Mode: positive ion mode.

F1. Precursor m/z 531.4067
(77.006) 5.4 C2H5OS+; (83.086) 3.9; (85.101) 12.1 C6H13+; (97.101) 8.4 C7H13+; (105.001) 100.0 C3H5O2S+; (106.005) 2.6; (106.998) 3.0; (111.117) 6.8 C8H15+; (123.011) 6.1 C3H7O3S+; (247.094) 4.3; (265.108) 2.3; (291.204) 2.6; (345.210) 6.8 C18H33O4S+; (447.354) 4.0; (513.392) 6.6; (531.404) 24.8 precursor
Result: Ion C30H59O5S+, likely [M+H]+ of C30H58O5S; structure open. Class: Carboxylic acids and derivatives. Estimated probability 0.97. Retention time: 6.7 min.
Possible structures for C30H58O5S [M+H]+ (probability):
Didodecyl 3,3'-sulphinylbispropionate, CCCCCCCCCCCCOC(=O)CC[S+]([O-])CCC(=O)OCCCCCCCCCCCC 44%
CCCCCCCCCCCCOC(=O)CCSCCC(=O)OCCCCCCC(O)CCCCC 4%
CCCCCCCCCCCCOC(=O)CCSCC(O)C(=O)OCCCCCCCCCCCC 3%
CCCCCCCCCCCCOC(=O)CCSCCC(=O)OCCCCCCCCCCCCO (in silico) 3%
other 46%

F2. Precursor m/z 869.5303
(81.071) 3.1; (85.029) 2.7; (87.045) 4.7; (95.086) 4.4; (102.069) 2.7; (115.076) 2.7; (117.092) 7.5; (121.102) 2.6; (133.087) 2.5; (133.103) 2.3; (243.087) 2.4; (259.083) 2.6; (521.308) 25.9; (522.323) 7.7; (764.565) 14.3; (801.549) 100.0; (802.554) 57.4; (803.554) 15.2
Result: Unassigned. Retention time: 6.8 min.

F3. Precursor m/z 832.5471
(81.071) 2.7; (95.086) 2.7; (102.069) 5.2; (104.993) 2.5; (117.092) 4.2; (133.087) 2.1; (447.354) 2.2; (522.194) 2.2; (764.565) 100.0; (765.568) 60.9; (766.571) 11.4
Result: No annotation. Retention time: 6.8 min.

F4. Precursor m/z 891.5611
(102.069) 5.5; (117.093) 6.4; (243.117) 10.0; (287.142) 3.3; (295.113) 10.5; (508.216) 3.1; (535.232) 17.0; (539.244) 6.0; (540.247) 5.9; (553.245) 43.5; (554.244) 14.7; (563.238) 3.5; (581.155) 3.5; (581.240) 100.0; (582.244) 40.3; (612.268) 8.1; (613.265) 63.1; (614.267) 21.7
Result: Unassigned. Retention time: 6.8 min.

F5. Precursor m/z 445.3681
(81.070) 32.5 C6H9+; (83.050) 31.2 C5H7O+; (83.086) 54.4 C6H11+; (95.087) 39.6 C7H11+; (97.101) 31.8 C7H13+; (109.101) 29.7 C8H13+; (137.060) 47.1 C8H9O2+; (139.077) 41.3; (165.091) 100.0 C10H13O2+; (171.117) 40.4 C13H15+; (181.086) 28.3 C10H13O3+; (185.132) 23.1 C14H17+; (202.099) 44.5 C13H14O2+•; (203.106) 28.3 C13H15O2+; (399.361) 29.8 C28H47O+ loss of CH2O2; (427.357) 44.5 C29H47O2+ loss of H2O; (428.362) 27.5; (445.368) 40.7 precursor
Result: The ion is C29H49O3+. Estimated probability 0.97. Retention time: 6.8 min.

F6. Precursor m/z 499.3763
(201.056) 4.2; (294.720) 4.2; (324.058) 3.5; (424.339) 6.8; (467.350) 100.0 C29H48NaO3+ loss of CH4O; (468.354) 42.8; (475.483) 4.4; (499.376) 29.9 precursor
Result: The ion is C30H52NaO4+. Estimated probability 0.90. Retention time: 6.8 min.

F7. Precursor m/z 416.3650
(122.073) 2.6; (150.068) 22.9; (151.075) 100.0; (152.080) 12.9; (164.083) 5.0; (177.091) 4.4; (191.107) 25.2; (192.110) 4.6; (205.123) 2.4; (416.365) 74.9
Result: Not annotated. Retention time: 6.8 min.

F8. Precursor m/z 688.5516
(81.071) 33.6 C6H9+; (86.097) 21.5 C5H12N+; (95.087) 17.3; (117.091) 24.0 C6H13O2+; (254.215) 19.1; (268.227) 95.3 C16H30NO2+; (269.235) 20.9; (286.237) 88.6 C16H32NO3+; (287.245) 17.2; (305.211) 30.6 C19H29O3+; (307.225) 22.3 C19H31O3+; (310.237) 34.9 C18H32NO3+; (364.321) 36.1 C23H42NO2+; (392.316) 72.9 C24H42NO3+; (393.326) 20.6 C24H43NO3+•; (670.542) 100.0 C42H72NO5+ loss of H2O; (671.544) 60.4; (688.554) 17.3 precursor
Result: Best formula C42H73NO6 as [M+H]+; not identified further. Retention time: 6.9 min.

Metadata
Organism: Zea mays with Bacillus subtilis
Acquired on: Q-Exactive
Preparation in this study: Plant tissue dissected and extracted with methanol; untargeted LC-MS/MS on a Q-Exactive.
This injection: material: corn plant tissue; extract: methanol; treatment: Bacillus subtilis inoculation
Study: Corn-Bacillus Interaction V
Tags: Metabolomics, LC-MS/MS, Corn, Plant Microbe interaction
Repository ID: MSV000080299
